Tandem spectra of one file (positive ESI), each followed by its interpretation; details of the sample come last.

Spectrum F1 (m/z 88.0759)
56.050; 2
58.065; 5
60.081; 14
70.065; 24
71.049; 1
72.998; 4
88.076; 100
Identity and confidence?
Ion C4H10NO+, likely [M+H]+ of C4H9NO; structure open. tR 13.5 min.
Possible structures for C4H9NO [M+H]+ (probability): 2-methylazetidin-2-ol, CC1(O)CCN1, p=0.04 | 3-aminobut-3-en-2-ol, C=C(N)C(C)O, p=0.04 | 1-imino-2-methylpropan-2-ol, CC(C)(O)C=N, p=0.03 | none of these, p=0.89
Annotated peaks: 56.050: C3H6N+ loss of CH4O | 58.065: C3H8N+ loss of CH2O | 60.081: C3H10N+ loss of CO | 70.065: C4H8N+ loss of H2O | 71.049: C4H7O+ loss of NH3 | 88.076: C4H10NO+ precursor

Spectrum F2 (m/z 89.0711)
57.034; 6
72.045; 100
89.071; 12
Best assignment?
Composition C3H9N2O+; not identified further. Possibly formed in the source. tR 13.5 min.
Annotated peaks: 72.045: C3H6NO+ loss of NH3 | 89.071: C3H9N2O+ precursor

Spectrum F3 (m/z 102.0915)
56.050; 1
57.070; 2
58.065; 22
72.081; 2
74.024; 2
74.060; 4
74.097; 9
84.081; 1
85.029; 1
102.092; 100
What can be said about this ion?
Composition C5H12NO+; not identified further. tR 13.5 min.
Annotated peaks: 56.050: C3H6N+ loss of C2H6O | 57.070: C4H9+ loss of CH3NO | 58.065: C3H8N+ loss of C2H4O | 72.081: C4H10N+ loss of CH2O | 74.060: C3H8NO+ loss of C2H4 | 74.097: C4H12N+ loss of CO | 84.081: C5H10N+ loss of H2O | 102.092: C5H12NO+ precursor

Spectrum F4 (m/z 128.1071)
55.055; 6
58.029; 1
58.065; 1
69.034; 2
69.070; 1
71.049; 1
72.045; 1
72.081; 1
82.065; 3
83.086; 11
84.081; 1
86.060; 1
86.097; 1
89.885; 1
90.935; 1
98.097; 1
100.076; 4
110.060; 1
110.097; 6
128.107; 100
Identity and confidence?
Composition C7H14NO+; not identified further. tR 13.6 min.
Annotated peaks: 55.055: C4H7+ loss of C3H7NO | 58.029: C2H4NO+ loss of C5H10 | 58.065: C3H8N+ loss of C4H6O | 69.034: C4H5O+ loss of C3H9N | 69.070: C5H9+ loss of C2H5NO | 71.049: C4H7O+ loss of C3H7N | 72.045: C3H6NO+ loss of C4H8 | 72.081: C4H10N+ loss of C3H4O | 82.065: C5H8N+ loss of C2H6O | 83.086: C6H11+ loss of CH3NO | 84.081: C5H10N+ loss of C2H4O | 86.060: C4H8NO+ loss of C3H6 | 86.097: C5H12N+ loss of C2H2O | 98.097: C6H12N+ loss of CH2O | 100.076: C5H10NO+ loss of C2H4 | 110.097: C7H12N+ loss of H2O | 128.107: C7H14NO+ precursor

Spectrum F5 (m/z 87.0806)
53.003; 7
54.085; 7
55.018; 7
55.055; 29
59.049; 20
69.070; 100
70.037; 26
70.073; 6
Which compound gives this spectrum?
Ion C5H11O+, likely [M+H]+ of C5H10O; structure open. Likely class: Organooxygen compounds. tR 13.6 min.
Possible structures for C5H10O [M+H]+ (probability): Pentanal, CCCCC=O, p=0.37 | Isovaleraldehyde, CC(C)CC=O, p=0.07 | 2-methylbutanal, CCC(C)C=O, p=0.06 | 2-methyl-3-buten-2-ol, C=CC(C)(C)O, p=0.05 | none of these, p=0.45
Annotated peaks: 55.055: C4H7+ loss of CH4O | 59.049: C3H7O+ loss of C2H4 | 69.070: C5H9+ loss of H2O

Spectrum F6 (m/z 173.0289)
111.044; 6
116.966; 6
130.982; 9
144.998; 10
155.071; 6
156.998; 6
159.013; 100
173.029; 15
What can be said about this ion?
Unassigned. tR 13.6 min.

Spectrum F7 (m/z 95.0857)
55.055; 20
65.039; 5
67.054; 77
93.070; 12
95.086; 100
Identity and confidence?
Composition C7H11+; not identified further. tR 13.6 min.
Annotated peaks: 55.055: C4H7+ loss of C3H4 | 65.039: C5H5+ loss of C2H6 | 67.054: C5H7+ loss of C2H4 | 95.086: C7H11+ precursor

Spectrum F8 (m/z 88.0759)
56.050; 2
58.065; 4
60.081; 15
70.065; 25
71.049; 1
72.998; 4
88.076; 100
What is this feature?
Ion C4H10NO+, likely [M+H]+ of C4H9NO; structure open. tR 13.6 min.
Possible structures for C4H9NO [M+H]+ (probability): 2-methylazetidin-2-ol, CC1(O)CCN1, p=0.04 | 3-aminobut-3-en-2-ol, C=C(N)C(C)O, p=0.04 | 1-imino-2-methylpropan-2-ol, CC(C)(O)C=N, p=0.03 | none of these, p=0.89
Annotated peaks: 56.050: C3H6N+ loss of CH4O | 58.065: C3H8N+ loss of CH2O | 60.081: C3H10N+ loss of CO | 70.065: C4H8N+ loss of H2O | 71.049: C4H7O+ loss of NH3 | 88.076: C4H10NO+ precursor

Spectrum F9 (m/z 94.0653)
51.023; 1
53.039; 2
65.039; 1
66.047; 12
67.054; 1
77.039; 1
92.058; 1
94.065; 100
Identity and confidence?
Composition C6H8N+; not identified further. Likely class: Benzene and substituted derivatives. tR 13.7 min.
Annotated peaks: 51.023: C4H3+ loss of C2H5N | 53.039: C4H5+ loss of C2H3N | 65.039: C5H5+ loss of CH3N | 67.054: C5H7+ loss of HCN | 77.039: C6H5+ loss of NH3 | 94.065: C6H8N+ precursor

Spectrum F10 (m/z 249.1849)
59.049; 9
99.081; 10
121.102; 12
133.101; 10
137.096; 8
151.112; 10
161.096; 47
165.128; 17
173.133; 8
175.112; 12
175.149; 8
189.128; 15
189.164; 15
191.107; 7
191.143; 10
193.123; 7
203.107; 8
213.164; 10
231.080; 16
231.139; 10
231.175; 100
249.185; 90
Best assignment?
Ion C16H25O2+, likely [M+H]+ of C16H24O2; structure open. tR 13.7 min.
Annotated peaks: 59.049: C3H7O+ loss of C13H18O | 99.081: C6H11O+ loss of C10H14O | 121.102: C9H13+ loss of C7H12O2 | 133.101: C10H13+ loss of C6H12O2 | 137.096: C9H13O+ loss of C7H12O | 151.112: C10H15O+ loss of C6H10O | 161.096: C11H13O+ loss of C5H12O | 165.128: C11H17O+ loss of C5H8O | 173.133: C13H17+ loss of C3H8O2 | 175.112: C12H15O+ loss of C4H10O | 175.149: C13H19+ loss of C3H6O2 | 189.128: C13H17O+ loss of C3H8O | 189.164: C14H21+ loss of C2H4O2 | 191.107: C12H15O2+ loss of C4H10 | 191.143: C13H19O+ loss of C3H6O | 193.123: C12H17O2+ loss of C4H8 | 213.164: C16H21+ loss of 2 H2O | 231.175: C16H23O+ loss of H2O | 249.185: C16H25O2+ precursor

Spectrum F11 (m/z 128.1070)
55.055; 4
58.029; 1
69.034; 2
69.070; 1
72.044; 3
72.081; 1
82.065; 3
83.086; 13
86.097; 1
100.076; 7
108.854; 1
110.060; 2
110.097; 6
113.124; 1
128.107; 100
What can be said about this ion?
Composition C7H14NO+; not identified further. tR 13.7 min.
Annotated peaks: 55.055: C4H7+ loss of C3H7NO | 58.029: C2H4NO+ loss of C5H10 | 69.034: C4H5O+ loss of C3H9N | 69.070: C5H9+ loss of C2H5NO | 72.044: C3H6NO+ loss of C4H8 | 72.081: C4H10N+ loss of C3H4O | 82.065: C5H8N+ loss of C2H6O | 83.086: C6H11+ loss of CH3NO | 86.097: C5H12N+ loss of C2H2O | 100.076: C5H10NO+ loss of C2H4 | 110.097: C7H12N+ loss of H2O | 128.107: C7H14NO+ precursor

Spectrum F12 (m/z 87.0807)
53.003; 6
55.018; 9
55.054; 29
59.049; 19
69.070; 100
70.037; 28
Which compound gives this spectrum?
Ion C5H11O+, likely [M+H]+ of C5H10O; structure open. Likely class: Organooxygen compounds. tR 13.8 min.
Possible structures for C5H10O [M+H]+ (probability): Pentanal, CCCCC=O, p=0.37 | Isovaleraldehyde, CC(C)CC=O, p=0.07 | 2-methylbutanal, CCC(C)C=O, p=0.06 | 2-methyl-3-buten-2-ol, C=CC(C)(C)O, p=0.05 | none of these, p=0.45
Annotated peaks: 55.054: C4H7+ loss of CH4O | 59.049: C3H7O+ loss of C2H4 | 69.070: C5H9+ loss of H2O

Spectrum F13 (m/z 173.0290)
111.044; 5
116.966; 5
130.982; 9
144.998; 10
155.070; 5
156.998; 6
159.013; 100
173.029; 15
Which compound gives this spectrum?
Unassigned. tR 13.8 min.

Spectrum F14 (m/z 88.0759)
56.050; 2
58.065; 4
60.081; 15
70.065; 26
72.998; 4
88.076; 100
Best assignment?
Ion C4H10NO+, likely [M+H]+ of C4H9NO; structure open. tR 13.8 min.
Possible structures for C4H9NO [M+H]+ (probability): 2-(1-Aziridinyl)ethanol, OCCN1CC1, p=0.16 | butanal oxime, CCCC=NO, p=0.03 | N-propylformamide, CCCNC=O, p=0.03 | none of these, p=0.78
Annotated peaks: 56.050: C3H6N+ loss of CH4O | 58.065: C3H8N+ loss of CH2O | 60.081: C3H10N+ loss of CO | 70.065: C4H8N+ loss of H2O | 88.076: C4H10NO+ precursor

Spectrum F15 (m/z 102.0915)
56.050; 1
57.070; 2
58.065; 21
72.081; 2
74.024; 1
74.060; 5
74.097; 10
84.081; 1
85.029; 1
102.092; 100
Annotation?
Composition C5H12NO+; not identified further. tR 13.9 min.
Annotated peaks: 56.050: C3H6N+ loss of C2H6O | 57.070: C4H9+ loss of CH3NO | 58.065: C3H8N+ loss of C2H4O | 72.081: C4H10N+ loss of CH2O | 74.060: C3H8NO+ loss of C2H4 | 74.097: C4H12N+ loss of CO | 84.081: C5H10N+ loss of H2O | 102.092: C5H12NO+ precursor

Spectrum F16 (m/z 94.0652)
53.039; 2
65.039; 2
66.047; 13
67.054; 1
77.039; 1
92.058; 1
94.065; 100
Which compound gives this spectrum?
Composition C6H8N+; not identified further. tR 13.9 min.
Annotated peaks: 53.039: C4H5+ loss of C2H3N | 65.039: C5H5+ loss of CH3N | 67.054: C5H7+ loss of HCN | 77.039: C6H5+ loss of NH3

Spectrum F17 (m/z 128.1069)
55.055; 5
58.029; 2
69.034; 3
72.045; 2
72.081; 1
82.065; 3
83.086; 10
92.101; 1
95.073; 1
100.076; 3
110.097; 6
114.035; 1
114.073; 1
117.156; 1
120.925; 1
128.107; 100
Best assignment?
Composition C7H14NO+; not identified further. tR 13.9 min.
Possible structures for C7H13NO [M+H]+ (probability): N-Cyclohexylformamide, O=CNC1CCCCC1, p=0.20 | none of these, p=0.80
Annotated peaks: 55.055: C4H7+ loss of C3H7NO | 58.029: C2H4NO+ loss of C5H10 | 69.034: C4H5O+ loss of C3H9N | 72.045: C3H6NO+ loss of C4H8 | 72.081: C4H10N+ loss of C3H4O | 82.065: C5H8N+ loss of C2H6O | 83.086: C6H11+ loss of CH3NO | 100.076: C5H10NO+ loss of C2H4 | 110.097: C7H12N+ loss of H2O | 128.107: C7H14NO+ precursor

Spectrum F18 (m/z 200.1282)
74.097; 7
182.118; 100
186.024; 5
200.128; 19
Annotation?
Ion C10H18NO3+, likely [M+H]+ of C10H17NO3; structure open. tR 13.9 min.
Possible structures for C10H17NO3 [M+H]+ (probability): 4-(azepan-1-yl)-4-oxobutanoic acid, O=C(O)CCC(=O)N1CCCCCC1, p=0.25 | 4-(cyclohexylamino)-4-oxobutanoic acid, O=C(O)CCC(=O)NC1CCCCC1, p=0.11 | 4-(4-methylpiperidin-1-yl)-4-oxobutanoic acid, CC1CCN(C(=O)CCC(=O)O)CC1, p=0.04 | none of these, p=0.60
Annotated peaks: 74.097: C4H12N+ loss of C6H6O3 | 182.118: C10H16NO2+ loss of H2O | 200.128: C10H18NO3+ precursor

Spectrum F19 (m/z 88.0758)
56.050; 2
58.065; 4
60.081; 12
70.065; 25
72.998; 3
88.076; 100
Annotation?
Ion C4H10NO+, likely [M+H]+ of C4H9NO; structure open. tR 14.0 min.
Possible structures for C4H9NO [M+H]+ (probability): 2-methylazetidin-2-ol, CC1(O)CCN1, p=0.04 | 3-aminobut-3-en-2-ol, C=C(N)C(C)O, p=0.04 | 1-imino-2-methylpropan-2-ol, CC(C)(O)C=N, p=0.03 | none of these, p=0.89
Annotated peaks: 56.050: C3H6N+ loss of CH4O | 58.065: C3H8N+ loss of CH2O | 60.081: C3H10N+ loss of CO | 70.065: C4H8N+ loss of H2O | 88.076: C4H10NO+ precursor

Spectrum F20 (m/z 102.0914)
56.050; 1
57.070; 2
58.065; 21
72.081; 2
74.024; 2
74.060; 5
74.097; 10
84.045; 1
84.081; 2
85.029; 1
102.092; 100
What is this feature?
Composition C5H12NO+; not identified further. tR 14.0 min.
Annotated peaks: 56.050: C3H6N+ loss of C2H6O | 57.070: C4H9+ loss of CH3NO | 58.065: C3H8N+ loss of C2H4O | 72.081: C4H10N+ loss of CH2O | 74.060: C3H8NO+ loss of C2H4 | 74.097: C4H12N+ loss of CO | 84.081: C5H10N+ loss of H2O | 102.092: C5H12NO+ precursor

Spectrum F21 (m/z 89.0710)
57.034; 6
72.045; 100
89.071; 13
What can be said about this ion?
Ion C3H9N2O+, likely [M+H]+ of C3H8N2O; structure open. tR 14.1 min.
Possible structures for C3H8N2O [M+H]+ (probability): 1,1-Dimethylurea, CN(C)C(N)=O, p=0.10 | beta-alaninamide, NCCC(N)=O, p=0.10 | Propionohydrazide, CCC(=O)NN, p=0.04 | none of these, p=0.76
Annotated peaks: 72.045: C3H6NO+ loss of NH3 | 89.071: C3H9N2O+ precursor

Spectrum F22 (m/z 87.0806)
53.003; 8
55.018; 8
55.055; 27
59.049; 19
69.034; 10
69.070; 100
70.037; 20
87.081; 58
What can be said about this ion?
Ion C5H11O+, likely [M+H]+ of C5H10O; structure open. tR 14.1 min.
Possible structures for C5H10O [M+H]+ (probability): Pentanal, CCCCC=O, p=0.37 | Isovaleraldehyde, CC(C)CC=O, p=0.07 | 2-methylbutanal, CCC(C)C=O, p=0.06 | 2-methyl-3-buten-2-ol, C=CC(C)(C)O, p=0.05 | none of these, p=0.45
Annotated peaks: 55.055: C4H7+ loss of CH4O | 59.049: C3H7O+ loss of C2H4 | 69.070: C5H9+ loss of H2O | 87.081: C5H11O+ precursor

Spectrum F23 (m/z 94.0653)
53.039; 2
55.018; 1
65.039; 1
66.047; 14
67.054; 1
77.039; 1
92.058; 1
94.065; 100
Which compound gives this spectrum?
Composition C6H8N+; not identified further. tR 14.1 min.
Annotated peaks: 53.039: C4H5+ loss of C2H3N | 65.039: C5H5+ loss of CH3N | 67.054: C5H7+ loss of HCN | 77.039: C6H5+ loss of NH3

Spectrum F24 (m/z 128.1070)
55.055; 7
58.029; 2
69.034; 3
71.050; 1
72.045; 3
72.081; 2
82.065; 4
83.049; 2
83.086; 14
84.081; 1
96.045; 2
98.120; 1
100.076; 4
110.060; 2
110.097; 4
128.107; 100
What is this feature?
Composition C7H14NO+; not identified further. tR 14.1 min.
Annotated peaks: 55.055: C4H7+ loss of C3H7NO | 58.029: C2H4NO+ loss of C5H10 | 69.034: C4H5O+ loss of C3H9N | 71.050: C4H7O+ loss of C3H7N | 72.045: C3H6NO+ loss of C4H8 | 72.081: C4H10N+ loss of C3H4O | 82.065: C5H8N+ loss of C2H6O | 83.049: C5H7O+ loss of C2H7N | 83.086: C6H11+ loss of CH3NO | 84.081: C5H10N+ loss of C2H4O | 100.076: C5H10NO+ loss of C2H4 | 110.097: C7H12N+ loss of H2O | 128.107: C7H14NO+ precursor

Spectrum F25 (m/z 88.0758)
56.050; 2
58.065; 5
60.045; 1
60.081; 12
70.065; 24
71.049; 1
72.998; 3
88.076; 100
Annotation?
Ion C4H10NO+, likely [M+H]+ of C4H9NO; structure open. tR 14.2 min.
Possible structures for C4H9NO [M+H]+ (probability): 2-methylazetidin-2-ol, CC1(O)CCN1, p=0.04 | 3-aminobut-3-en-2-ol, C=C(N)C(C)O, p=0.04 | 1-imino-2-methylpropan-2-ol, CC(C)(O)C=N, p=0.03 | none of these, p=0.89
Annotated peaks: 56.050: C3H6N+ loss of CH4O | 58.065: C3H8N+ loss of CH2O | 60.045: C2H6NO+ loss of C2H4 | 60.081: C3H10N+ loss of CO | 70.065: C4H8N+ loss of H2O | 71.049: C4H7O+ loss of NH3 | 88.076: C4H10NO+ precursor

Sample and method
MS platform: Q Exactive HF
Method: LC-HRMS Q Exactive HF, positive mode
Material: river surface water
Setting: river, Luxembourg monitoring
Extract: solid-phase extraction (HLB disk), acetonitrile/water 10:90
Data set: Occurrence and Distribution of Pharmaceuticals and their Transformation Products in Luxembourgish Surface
